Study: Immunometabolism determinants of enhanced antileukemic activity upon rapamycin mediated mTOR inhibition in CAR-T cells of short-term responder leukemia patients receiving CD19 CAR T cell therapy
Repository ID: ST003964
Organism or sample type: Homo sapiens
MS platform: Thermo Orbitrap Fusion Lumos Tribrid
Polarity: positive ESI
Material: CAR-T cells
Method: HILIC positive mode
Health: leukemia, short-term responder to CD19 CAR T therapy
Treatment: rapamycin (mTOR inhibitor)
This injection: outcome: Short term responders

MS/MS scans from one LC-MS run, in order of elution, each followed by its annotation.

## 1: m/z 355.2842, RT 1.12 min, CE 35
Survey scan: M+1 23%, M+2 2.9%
strong (>30%): 95.085 [C7H11+] 81.070 [C6H9+] 71.085 [C5H11+] 57.070 [C4H9+] 69.070 [C5H9+] 355.284 [C21H39O4+ precursor] 83.085 [C6H11+] 97.101 [C7H13+] 85.101 [C6H13+] 109.101 [C8H13+] 67.054 [C5H7+] 55.054 [C4H7+]
medium (5-30%): 57.033 [C3H5O+] 123.116 [C9H15+]
Result: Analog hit: MG 18:1 | [M+H-H2O]+ | delta +15.9949 | +O. Ion formula C21H39O4+. Probably an extra oxygen (hydroxylated or oxidized form); the site is not known. The link is tentative.

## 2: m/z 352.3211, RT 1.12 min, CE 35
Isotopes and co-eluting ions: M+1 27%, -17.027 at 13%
strong (>30%): 95.085 [C7H11+] 81.070 [C6H9+] 67.054 [C5H7+] 109.101 [C8H13+] 142.159 335.294 [C22H39O2+ loss of NH3] 69.070 [C5H9+] 83.085 [C6H11+]
medium (5-30%): 57.070 [C4H9+] 55.054 [C4H7+] 123.117 [C9H15+] 210.185 [C13H24NO+] 121.101 [C9H13+] 71.085 [C5H11+]
Result: The ion is C22H42NO2+. Class: Fatty Acyls. Confidence 1.00.

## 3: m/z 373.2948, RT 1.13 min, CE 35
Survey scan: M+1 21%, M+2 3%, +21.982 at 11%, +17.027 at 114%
strong (>30%): 95.085 [C7H11+] 81.070 [C6H9+] 355.284 [C21H39O4+ loss of H2O] 57.070 [C4H9+] 71.085 [C5H11+] 97.101 [C7H13+] 83.085 [C6H11+] 69.070 [C5H9+] 109.101 [C8H13+] 85.101 [C6H13+] 67.054 [C5H7+] 299.258 [C18H35O3+ loss of C3H6O2] 55.054 [C4H7+]
medium (5-30%): 123.117 [C9H15+]
Result: The ion is C21H41O5+. Confidence 1.00.

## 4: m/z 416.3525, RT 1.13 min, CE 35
strong (>30%): 119.085 [C9H11+] 120.089
medium (5-30%): 416.352 [C27H46NO2+ precursor]
Result: The ion is C27H46NO2+. Class: Steroids and steroid derivatives. Confidence 1.00.

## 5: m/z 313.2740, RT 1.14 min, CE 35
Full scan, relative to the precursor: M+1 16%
strong (>30%): 57.070 [C4H9+] 71.085 [C5H11+] 313.274 [C19H37O3+ precursor] 95.085 [C7H11+] 57.033 [C3H5O+]
medium (5-30%): 85.101 [C6H13+] 81.070 [C6H9+] 83.085 [C6H11+] 67.054 [C5H7+] 69.070 [C5H9+] 55.054 [C4H7+] 109.101 [C8H13+] 97.101 [C7H13+]
weak (<5%): 123.117 [C9H15+]
Result: The ion is C19H37O3+. Class: Glycerolipids. Confidence 1.00.

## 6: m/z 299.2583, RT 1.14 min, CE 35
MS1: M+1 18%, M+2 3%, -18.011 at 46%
strong (>30%): 95.085 [C7H11+] 81.070 [C6H9+] 57.070 [C4H9+] 71.085 [C5H11+] 69.070 [C5H9+] 97.101 [C7H13+] 83.085 [C6H11+] 67.054 [C5H7+] 55.054 [C4H7+] 109.101 [C8H13+] 85.101 [C6H13+]
medium (5-30%): 123.116 [C9H15+] 93.070 [C7H9+] 111.117 [C8H15+]
Result: The ion is C18H35O3+. Class: Fatty Acyls. Confidence 1.00.

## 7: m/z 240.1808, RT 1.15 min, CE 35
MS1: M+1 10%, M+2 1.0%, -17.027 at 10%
strong (>30%): 59.049 [C3H7O+] 103.075 [C5H11O2+ (*CCOCCOC)]
medium (5-30%): 147.101 [C7H15O3+ (*CCOCCOCCOC)]
Result: Tetraglyme, COCCOCCOCCOCCOC; C10H22O5, [M+NH4]+. No standard was run. Class: Organooxygen compounds. Confidence 0.99.
Chance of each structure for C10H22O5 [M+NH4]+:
Tetraglyme, COCCOCCOCCOCCOC 99%
none of these 1%

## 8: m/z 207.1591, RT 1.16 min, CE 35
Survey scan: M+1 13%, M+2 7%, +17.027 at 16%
strong (>30%): 73.065 [C4H9O+]
medium (5-30%): 45.033 [C2H5O+] 59.049 [C3H7O+] 41.038 [C3H5+]
weak (<5%): 57.033
Result: Ion C10H23O4+, likely [M+H]+ of C10H22O4; structure open. Class: Organooxygen compounds. Confidence 0.97.
Chance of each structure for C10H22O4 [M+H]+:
COCC(C)OCC(C)OCC(C)O 44%
2-[2-(2-methoxypropoxy)propoxy]propan-1-ol, COC(C)COC(C)COC(C)CO 4%
none of these 52%

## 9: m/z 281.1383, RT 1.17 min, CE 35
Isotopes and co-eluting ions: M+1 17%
strong (>30%): 135.080 [C9H11O+] 107.085 [C8H11+] 69.033 [C4H5O+]
medium (5-30%): 85.028 [C4H5O2+] 57.033 [C3H5O+] 61.028 [C2H5O2+] 83.049 [C5H7O+] 111.044 [C6H7O2+] 55.054 [C4H7+] 91.054 [C7H7+] 119.085 [C9H11+] 129.054 [C6H9O3+] 91.039 [C3H7O3+] 81.033 [C5H5O+]
Result: The ion is C15H21O5+. Confidence 1.00.
Chance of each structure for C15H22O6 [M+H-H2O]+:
Cc1ccc(C2OC(CO)C(O)C(C(O)CO)O2)cc1C 27%
Cc1ccc(C2OCC(O)C(C(O)C(O)CO)O2)cc1C 9%
Cc1ccc(C2OCC(O)C(C(O)C(O)CO)O2)c(C)c1 7%
none of these 57%

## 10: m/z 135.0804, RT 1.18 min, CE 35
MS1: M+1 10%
strong (>30%): 91.054 [C7H7+ loss of C2H4O] 107.085 [C8H11+ loss of CO]
medium (5-30%): 105.070 [C8H9+ loss of CH2O] 65.038 [C5H5+ loss of C4H6O] 109.065 [C7H9O+ loss of C2H2] 79.054 [C6H7+ loss of C3H4O] 135.080 [C9H11O+ precursor]
weak (<5%): 92.062 119.060
Result: The ion is C9H11O+. Class: Benzene and substituted derivatives. Confidence 1.00. May be an in-source fragment of 9.

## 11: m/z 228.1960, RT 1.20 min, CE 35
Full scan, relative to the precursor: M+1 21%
strong (>30%): 95.085 [C7H11+] 67.054 [C5H7+] 81.070 [C6H9+] 55.054 [C4H7+] 109.101 [C8H13+]
medium (5-30%): 83.085 [C6H11+] 69.070 [C5H9+] 97.101 [C7H13+] 145.966 133.101 [C10H13+ loss of C3H13NO2] 93.070 [C7H9+] 175.148 [C13H19+ loss of 2 H2O + NH3] 119.085 [C9H11+] 79.054 [C6H7+]
Result: The ion is C13H26NO2+. Confidence 1.00.

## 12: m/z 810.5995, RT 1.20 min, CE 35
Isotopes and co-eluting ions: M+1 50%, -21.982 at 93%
strong (>30%): 184.073 [C5H15NO4P+]
medium (5-30%): 86.096 [C5H12N+] 810.600 [C46H85NO8P+ precursor] 125.000 [C2H6O4P+]
Result: Fragments are those of a phosphatidylcholine. Mass fits PC 38:4, C46H84NO8P, as [M+H]+.
